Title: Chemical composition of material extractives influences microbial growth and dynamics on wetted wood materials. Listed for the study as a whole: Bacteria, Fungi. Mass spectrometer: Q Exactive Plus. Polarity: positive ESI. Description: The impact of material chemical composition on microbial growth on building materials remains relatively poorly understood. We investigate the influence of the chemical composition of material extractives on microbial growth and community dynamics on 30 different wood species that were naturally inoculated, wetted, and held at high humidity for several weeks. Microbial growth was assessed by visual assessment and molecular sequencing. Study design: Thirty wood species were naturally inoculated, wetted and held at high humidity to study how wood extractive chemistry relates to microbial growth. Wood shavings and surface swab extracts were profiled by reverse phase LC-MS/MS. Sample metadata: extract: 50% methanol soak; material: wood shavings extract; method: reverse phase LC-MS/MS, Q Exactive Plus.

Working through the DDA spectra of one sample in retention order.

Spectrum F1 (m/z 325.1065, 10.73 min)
237.091   100% [C16H13O2+ (C3H4O3 lost)]
265.085   70% [C17H13O3+ (C2H4O2 lost)]
293.080   29% [C18H13O4+ (CH4O lost)]
209.117   12%
238.094   9%
121.065   8% [C8H9O+]
137.060   7% [C8H9O2+ (C11H8O3 lost)]
266.089   6%
294.084   4%
234.068   4%
186.222   4%
Result: Composition C19H17O5+; not identified further. Estimated probability 0.99.

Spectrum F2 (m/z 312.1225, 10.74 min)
235.075   100% [C16H11O2+ (C2H7NO2 lost)]
207.080   18% [C15H11O+ (C3H7NO3 lost)]
263.070   15% [C17H11O3+ (CH7NO lost)]
236.078   9%
Result: Composition C18H18NO4+; not identified further. Estimated probability 0.98.

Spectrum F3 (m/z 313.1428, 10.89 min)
91.054   100% [C7H7+]
235.075   96% [C16H11O2+ (C3H10O2 lost)]
149.023   47% [C8H5O3+ (C11H16O lost)]
236.078   30%
207.080   18% [C15H11O+ (C4H10O3 lost)]
263.070   15%
107.049   9% [C7H7O+]
208.084   7%
92.057   4%
264.073   3%
Result: Composition C19H21O4+; not identified further. Estimated probability 1.00.

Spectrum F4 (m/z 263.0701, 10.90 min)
263.070   100% [C17H11O3+ (precursor)]
207.080   21% [C15H11O+ (C2O2 lost)]
75.026   11%
235.075   9% [C16H11O2+ (CO lost)]
179.085   6% [C14H11+ (C3O3 lost)]
208.084   2%
258.152   2%
113.964   2%
161.023   1% [C9H5O3+ (C8H6 lost)]
191.085   1% [C15H11+ (C2O3 lost)]
261.006   1%
Result: Composition C17H11O3+; not identified further. May be an in-source fragment. Estimated probability 0.99.

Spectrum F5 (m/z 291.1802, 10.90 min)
117.054   100% [C5H9O3+ (C9H18O3 lost)]
73.065   33% [C4H9O+]
55.054   32% [C4H7+]
63.008   22% [CH3O3+]
263.070   19%
137.132   16% [C10H17+ (C4H10O6 lost)]
157.083   14%
75.026   12%
89.059   4%
217.255   4%
101.940   4%
120.057   4%
Result: C14H27O6+; most likely C14H26O6 as [M+H]+. No structure assigned. Estimated probability 0.92.
Structure candidates for C14H26O6 [M+H]+, most likely first: CC(OC(=O)OC(C)(C)C)C(C)OC(=O)OC(C)(C)C, p=0.08 | CC(C)COC(=O)OC(C)C(C)OC(=O)OCC(C)C, p=0.04 | butan-2-yl 3-butan-2-yloxycarbonyloxybutan-2-yl carbonate, CCC(C)OC(=O)OC(C)C(C)OC(=O)OC(C)CC, p=0.04 | other, p=0.84

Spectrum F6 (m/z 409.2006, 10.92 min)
221.081   100% [C12H13O4+ (C13H16O lost)]
203.070   16% [C12H11O3+]
149.023   11% [C8H5O3+]
368.258   10%
147.044   9% [C9H7O2+]
222.084   9%
69.070   8% [C5H9+]
105.033   7% [C7H5O+]
Result: C25H29O5+; most likely C25H28O5 as [M+H]+. No structure assigned. Estimated probability 0.94.

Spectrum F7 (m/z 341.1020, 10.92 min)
135.044   100% [C8H7O2+]
281.081   40% [C17H13O4+ (C2H4O2 lost)]
159.044   24% [C10H7O2+ (C9H10O4 lost)]
251.070   11% [C16H11O3+ (C3H6O3 lost)]
223.076   11% [C15H11O2+ (C4H6O4 lost)]
291.064   11% [C18H11O4+ (CH6O2 lost)]
263.070   9% [C17H11O3+ (C2H6O3 lost)]
253.086   7% [C16H13O3+ (C3H4O3 lost)]
221.081   7% [C12H13O4+ (C7H4O2 lost)]
75.026   5%
282.085   3%
252.074   3%
131.049   3%
Result: C19H17O6+; most likely C19H16O6 as [M+H]+. No structure assigned. Estimated probability 0.86.

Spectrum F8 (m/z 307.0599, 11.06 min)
251.070   100% [C16H11O3+ (C2O2 lost)]
91.054   86%
219.080   76% [C16H11O+ (C2O4 lost)]
247.074   65%
131.049   49%
103.054   41%
288.221   35%
307.061   26% [C18H11O5+ (precursor)]
237.091   16%
279.064   14% [C17H11O4+ (CO lost)]
248.078   13%
191.085   10% [C15H11+ (C3O5 lost)]
220.082   10%
249.055   9% [C16H9O3+ (C2H2O2 lost)]
163.039   9%
123.044   8%
262.058   7%
289.220   7%
117.055   7%
75.026   7%
250.925   7%
138.060   7%
124.894   6%
55.054   5%
53.913   5%
Result: Composition C18H11O5+; not identified further. Estimated probability 0.99.

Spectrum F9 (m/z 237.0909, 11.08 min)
209.096   100% [C15H13O+ (CO lost)]
91.054   78% [C7H7+ (C9H6O2 lost)]
237.091   58% [C16H13O2+ (precursor)]
159.044   43% [C10H7O2+ (C6H6 lost)]
154.967   33%
131.049   31% [C9H7O+ (C7H6O lost)]
191.086   30% [C15H11+ (CH2O2 lost)]
133.028   26% [C8H5O2+ (C8H8 lost)]
181.101   20% [C14H13+ (C2O2 lost)]
115.054   15% [C9H7+ (C7H6O2 lost)]
89.060   13%
219.081   11% [C16H11O+ (H2O lost)]
126.972   10%
194.073   9%
103.054   9% [C8H7+ (C8H6O2 lost)]
210.100   9%
166.077   9%
113.940   9%
145.028   8% [C9H5O2+ (C7H8 lost)]
165.070   8% [C13H9+ (C3H4O2 lost)]
208.085   7%
105.033   7% [C7H5O+ (C9H8O lost)]
108.961   6%
179.085   6% [C14H11+ (C2H2O2 lost)]
201.164   6%
81.033   6% [C5H5O+ (C11H8O lost)]
159.117   6%
95.085   5%
219.174   5%
85.945   3%
133.101   3%
172.977   3%
125.964   3%
57.070   3%
Result: Composition C16H13O2+; not identified further. Estimated probability 1.00.

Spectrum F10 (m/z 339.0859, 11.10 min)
251.070   100% [C16H11O3+ (C3H4O3 lost)]
279.065   90% [C17H11O4+ (C2H4O2 lost)]
307.060   59% [C18H11O5+ (CH4O lost)]
175.039   12% [C10H7O3+ (C9H8O3 lost)]
219.066   10% [C12H11O4+ (C7H4O2 lost)]
257.049   8%
95.085   7%
79.950   6%
74.874   6%
63.980   6%
100.869   5%
85.958   5%
Result: C19H15O6+; most likely C19H14O6 as [M+H]+. No structure assigned. Estimated probability 0.89.
Structure candidates for C19H14O6 [M+H]+, most likely first: COC1(Cc2ccc3c(c2)OCO3)Oc2c(ccc3occc23)C1=O, p=0.15 | COC(=O)C(=C1OC(=O)C(c2ccc(O)cc2)=C1O)c1ccccc1, p=0.03 | other, p=0.82

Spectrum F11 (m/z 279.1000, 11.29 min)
149.023   100% [C8H5O3+ (C10H10 lost)]
219.080   41% [C16H11O+ (C2H4O2 lost)]
91.054   22% [C7H7+ (C11H8O3 lost)]
57.070   6%
220.083   4%
150.027   4%
247.075   3%
Result: Composition C18H15O3+; not identified further. Estimated probability 0.99.

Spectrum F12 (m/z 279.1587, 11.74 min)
149.023   100% [C8H5O3+ (C8H18O lost)]
219.080   17%
91.054   13% [C7H7+ (C9H16O4 lost)]
57.070   9% [C4H9+]
150.026   4%
Result: C16H23O4+; most likely C16H22O4 as [M+H]+. No structure assigned. Estimated probability 0.97.
Structure candidates for C16H22O4 [M+H]+, most likely first: Dibutyl phthalate, CCCCOC(=O)c1ccccc1C(=O)OCCCC, p=0.30 | Diisobutyl phthalate, CC(C)COC(=O)c1ccccc1C(=O)OCC(C)C, p=0.11 | other, p=0.59

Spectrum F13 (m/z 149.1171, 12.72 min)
73.065   100% [C4H9O+ (C3H8O2 lost)]
59.049   49% [C3H7O+ (C4H10O2 lost)]
74.068   4%
121.028   3%
143.149   3%
Result: C7H17O3+; most likely C7H16O3 as [M+H]+. No structure assigned. Estimated probability 0.98.
Structure candidates for C7H16O3 [M+H]+, most likely first: 1-(1-methoxypropan-2-yloxy)propan-2-ol, COCC(C)OCC(C)O, p=0.11 | 2-(2-methoxypropoxy)propan-1-ol, COC(C)COC(C)CO, p=0.03 | other, p=0.86

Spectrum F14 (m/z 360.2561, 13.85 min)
75.026   100% [C3H7S+]
182.190   14% [C12H24N+ (C7H14O3S lost)]
163.075   13% [C10H11O2+ (C9H27NOS lost)]
117.073   12% [C6H13S+]
256.210   10% [C15H30NS+ (C4H8O3 lost)]
105.033   8% [C7H5O+]
183.174   6% [C12H23O+ (C7H15NO2S lost)]
118.032   6% [C4H8NOS+]
93.037   6% [C3H9OS+]
Result: C19H38NO3S+ fits the precursor and fragments; [M+H]+ of C19H37NO3S. Structure not assigned.
